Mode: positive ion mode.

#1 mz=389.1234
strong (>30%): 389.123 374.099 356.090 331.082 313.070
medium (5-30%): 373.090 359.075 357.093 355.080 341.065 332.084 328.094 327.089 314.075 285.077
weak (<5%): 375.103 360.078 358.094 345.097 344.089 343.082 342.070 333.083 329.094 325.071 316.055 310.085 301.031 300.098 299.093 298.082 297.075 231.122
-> Level 3: C20H20O8 | [M+H]+ | Artemetin or isomer | COc1ccc(-c2oc3cc(OC)c(OC)c(O)c3c(=O)c2OC)cc1OC. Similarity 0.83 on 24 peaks. Retention time: 351 s.
Assigned peaks: 389.123: C20H21O8+ precursor; 374.099: C19H18O8+•; 373.090: C19H17O8+ loss of CH4; 359.075: C18H15O8+ loss of C2H6; 356.090: C19H16O7+•; 355.080: C19H15O7+ loss of CH6O; 345.097: C18H17O7+ loss of C2H4O; 343.082: C18H15O7+ loss of C2H6O; 341.065: C18H13O7+ loss of C2H8O; 331.082: C17H15O7+ loss of C3H6O; 328.094: C18H16O6+•; 325.071: C18H13O6+ loss of C2H8O2; 313.070: C17H13O6+ loss of C3H8O2; 297.075: C17H13O5+ loss of C3H8O3

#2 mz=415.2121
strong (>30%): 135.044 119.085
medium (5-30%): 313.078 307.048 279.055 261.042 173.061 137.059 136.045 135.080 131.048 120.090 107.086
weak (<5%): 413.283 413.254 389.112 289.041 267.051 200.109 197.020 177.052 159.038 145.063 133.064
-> Composition C24H31O6+; not identified further. Confidence 0.95. Retention time: 380 s.
Assigned peaks: 137.059: C8H9O2+; 135.080: C9H11O+; 135.044: C8H7O2+; 133.064: C9H9O+; 119.085: C9H11+; 107.086: C8H11+
Chance of each structure for C24H30O6 [M+H]+: Dimethyldibenzylidene sorbitol, Cc1ccc(C2OC3COC(c4ccc(C)c(C)c4)OC3C(C(O)CO)O2)cc1C, p=15%; CCc1ccc(C2OC3COC(c4ccc(CC)cc4)OC3C(C(O)CO)O2)cc1, p=8%; something else, p=77%

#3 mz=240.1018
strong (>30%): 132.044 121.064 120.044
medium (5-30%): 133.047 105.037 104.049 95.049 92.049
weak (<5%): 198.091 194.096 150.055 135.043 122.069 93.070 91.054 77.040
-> Composition C15H14NO2+; not identified further. Confidence 0.99. Retention time: 375 s.
Assigned peaks: 198.091: C13H12NO+ loss of C2H2O; 132.044: C8H6NO+; 121.064: C8H9O+; 120.044: C7H6NO+; 104.049: C7H6N+; 95.049: C6H7O+; 92.049: C6H6N+

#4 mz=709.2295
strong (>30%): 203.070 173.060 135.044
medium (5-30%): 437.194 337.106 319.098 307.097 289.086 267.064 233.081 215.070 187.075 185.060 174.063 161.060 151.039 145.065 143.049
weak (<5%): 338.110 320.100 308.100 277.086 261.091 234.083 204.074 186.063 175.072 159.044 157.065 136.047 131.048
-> Composition C40H37O12+; not identified further. Confidence 1.00. Retention time: 379 s.
Assigned peaks: 437.194: C26H29O6+; 337.106: C20H17O5+; 307.097: C19H15O4+; 289.086: C19H13O3+; 267.064: C16H11O4+; 233.081: C13H13O4+; 215.070: C13H11O3+; 203.070: C12H11O3+; 187.075: C12H11O2+; 185.060: C12H9O2+; 173.060: C11H9O2+; 161.060: C10H9O2+; 151.039: C8H7O3+; 145.065: C10H9O+; 143.049: C10H7O+; 135.044: C8H7O2+
Chance of each structure for C20H18O6 [2M+H]+: Sesamin, c1cc2c(cc1C1OCC3C(c4ccc5c(c4)OCO5)OCC13)OCO2, p=30%; something else, p=70%

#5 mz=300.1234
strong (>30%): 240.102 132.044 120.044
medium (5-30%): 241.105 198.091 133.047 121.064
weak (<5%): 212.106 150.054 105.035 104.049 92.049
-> C17H18NO4+; most likely C17H17NO4 as [M+H]+. No structure assigned. Confidence 0.88. Retention time: 375 s.
Assigned peaks: 240.102: C15H14NO2+ loss of C2H4O2; 198.091: C13H12NO+; 150.054: C8H8NO2+; 132.044: C8H6NO+; 121.064: C8H9O+; 120.044: C7H6NO+

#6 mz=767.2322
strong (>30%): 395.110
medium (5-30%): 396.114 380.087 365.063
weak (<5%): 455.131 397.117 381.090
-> Composition C40H40NaO14+; not identified further. Confidence 1.00. Retention time: 364 s.
Assigned peaks: 365.063: C18H14NaO7+

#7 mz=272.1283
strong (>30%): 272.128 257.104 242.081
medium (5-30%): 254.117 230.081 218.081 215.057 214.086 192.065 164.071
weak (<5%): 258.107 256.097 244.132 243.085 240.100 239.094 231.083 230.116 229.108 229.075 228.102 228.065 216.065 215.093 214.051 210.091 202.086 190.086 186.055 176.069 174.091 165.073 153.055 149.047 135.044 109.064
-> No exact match. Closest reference: Haplamine, COc1ccc2[nH]c(=O)c3c(c2c1)OC(C)(C)C=C3 ([M+H]+ 258.1125), shifted by +14.0157 (+CH2). That gives C16H17NO3 ([M+H]+). Treat the relationship as a lead only. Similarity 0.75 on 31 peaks. Retention time: 377 s.
Assigned peaks: 272.128: C16H18NO3+ precursor; 257.104: C15H15NO3+•; 256.097: C15H14NO3+ loss of CH4; 254.117: C16H16NO2+ loss of H2O; 244.132: C15H18NO2+ loss of CO; 242.081: C14H12NO3+ loss of C2H6; 239.094: C15H13NO2+•; 230.081: C13H12NO3+ loss of C3H6; 228.102: C14H14NO2+ loss of C2H4O; 228.065: C13H10NO3+ loss of C3H8; 218.081: C12H12NO3+ loss of C4H6; 216.065: C12H10NO3+ loss of C4H8; 215.057: C12H9NO3+•; 214.086: C13H12NO2+ loss of C3H6O; 202.086: C12H12NO2+ loss of C4H6O; 192.065: C10H10NO3+ loss of C6H8; 190.086: C11H12NO2+ loss of C5H6O; 186.055: C11H8NO2+ loss of C5H10O; 174.091: C11H12NO+ loss of C5H6O2; 164.071: C9H10NO2+; 153.055: C8H9O3+; 109.064: C7H9O+

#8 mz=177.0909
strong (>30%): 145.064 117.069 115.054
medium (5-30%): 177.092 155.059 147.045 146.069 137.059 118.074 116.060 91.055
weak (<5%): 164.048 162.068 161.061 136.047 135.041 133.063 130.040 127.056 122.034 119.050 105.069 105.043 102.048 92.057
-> Composition C11H13O2+; not identified further. Confidence 1.00. Retention time: 345 s.
Assigned peaks: 177.092: C11H13O2+ precursor; 147.045: C9H7O2+ loss of C2H6; 145.064: C10H9O+ loss of CH4O; 137.059: C8H9O2+ loss of C3H4; 117.069: C9H9+ loss of C2H4O2; 115.054: C9H7+ loss of C2H6O2; 91.055: C7H7+ loss of C4H6O2
Chance of each structure for C11H12O2 [M+H]+: 4-buta-1,3-dienyl-2-methoxyphenol, C=CC=Cc1ccc(O)c(OC)c1, p=11%; something else, p=89%

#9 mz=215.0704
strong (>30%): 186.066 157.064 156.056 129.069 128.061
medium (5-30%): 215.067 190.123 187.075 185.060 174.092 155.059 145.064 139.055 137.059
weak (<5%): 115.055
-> C13H11O3+; most likely C13H10O3 as [M+H]+. No structure assigned. Confidence 0.92. Retention time: 393 s.
Assigned peaks: 187.075: C12H11O2+ loss of CO; 185.060: C12H9O2+ loss of CH2O; 157.064: C11H9O+ loss of C2H2O2; 156.056: C11H8O+•; 145.064: C10H9O+ loss of C3H2O2; 139.055: C11H7+ loss of C2H4O3; 129.069: C10H9+ loss of C3H2O3; 128.061: C10H8+•

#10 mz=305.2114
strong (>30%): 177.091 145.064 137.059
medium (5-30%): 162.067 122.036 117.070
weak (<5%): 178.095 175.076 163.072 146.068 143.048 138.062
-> Composition C19H29O3+; not identified further. Confidence 1.00. Retention time: 394 s.
Assigned peaks: 177.091: C11H13O2+; 162.067: C10H10O2+•; 145.064: C10H9O+; 137.059: C8H9O2+; 117.070: C9H9+

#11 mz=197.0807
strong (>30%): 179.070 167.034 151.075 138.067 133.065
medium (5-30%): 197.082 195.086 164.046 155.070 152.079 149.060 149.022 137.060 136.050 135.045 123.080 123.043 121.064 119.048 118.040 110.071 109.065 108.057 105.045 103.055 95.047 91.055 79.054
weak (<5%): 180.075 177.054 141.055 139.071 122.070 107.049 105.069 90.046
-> Tentative: Xanthoxylin (C10H12O4, [M+H]+), COc1cc(O)c(C(C)=O)c(OC)c1, or a close isomer. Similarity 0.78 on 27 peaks. Retention time: 365 s.
Assigned peaks: 197.082: C10H13O4+ precursor; 179.070: C10H11O3+ loss of H2O; 167.034: C8H7O4+ loss of C2H6; 164.046: C9H8O3+•; 155.070: C8H11O3+ loss of C2H2O; 151.075: C9H11O2+ loss of CH2O2; 149.060: C9H9O2+ loss of CH4O2; 149.022: C8H5O3+ loss of C2H8O; 141.055: C7H9O3+ loss of C3H4O; 137.060: C8H9O2+ loss of C2H4O2; 135.045: C8H7O2+ loss of C2H6O2; 133.065: C9H9O+ loss of CH2O2 + H2O; 123.080: C8H11O+ loss of C2H2O3; 123.043: C7H7O2+ loss of C3H6O2; 121.064: C8H9O+ loss of C2H4O3; 118.040: C8H6O+•; 109.065: C7H9O+ loss of C3H4O3; 108.057: C7H8O+•; 105.069: C8H9+ loss of C2H4O4; 103.055: C8H7+ loss of C2H6O4; 91.055: C7H7+; 79.054: C6H7+

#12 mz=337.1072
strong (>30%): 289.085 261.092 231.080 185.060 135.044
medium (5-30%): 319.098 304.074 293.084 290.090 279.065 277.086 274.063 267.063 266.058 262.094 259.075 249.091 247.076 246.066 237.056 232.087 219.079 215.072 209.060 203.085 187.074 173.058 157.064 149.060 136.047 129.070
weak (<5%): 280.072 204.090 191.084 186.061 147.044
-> Composition C20H17O5+; not identified further. Confidence 1.00. Retention time: 379 s.
Assigned peaks: 289.085: C19H13O3+ loss of CH4O2; 279.065: C17H11O4+ loss of C3H6O; 277.086: C18H13O3+ loss of C2H4O2; 266.058: C16H10O4+•; 261.092: C18H13O2+ loss of C2H4O3; 259.075: C18H11O2+ loss of C2H6O3; 249.091: C17H13O2+ loss of C3H4O3; 247.076: C17H11O2+ loss of C3H6O3; 231.080: C17H11O+; 219.079: C16H11O+; 203.085: C16H11+; 185.060: C12H9O2+; 157.064: C11H9O+; 149.060: C9H9O2+; 135.044: C8H7O2+; 129.070: C10H9+

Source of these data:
Source given for the study: food metagenome
Mass spectrometer: maXis
Sample metadata: method: C18 reverse phase UHPLC, ESI positive, Bruker maXis impact HD; setting: solid material, frozen; food category: food_source_plant; extract: ethanol-water (19:1); material: Other_vegetables_spices_mix_NFS
Title: GFOP - Food - Beverage - Data set 1
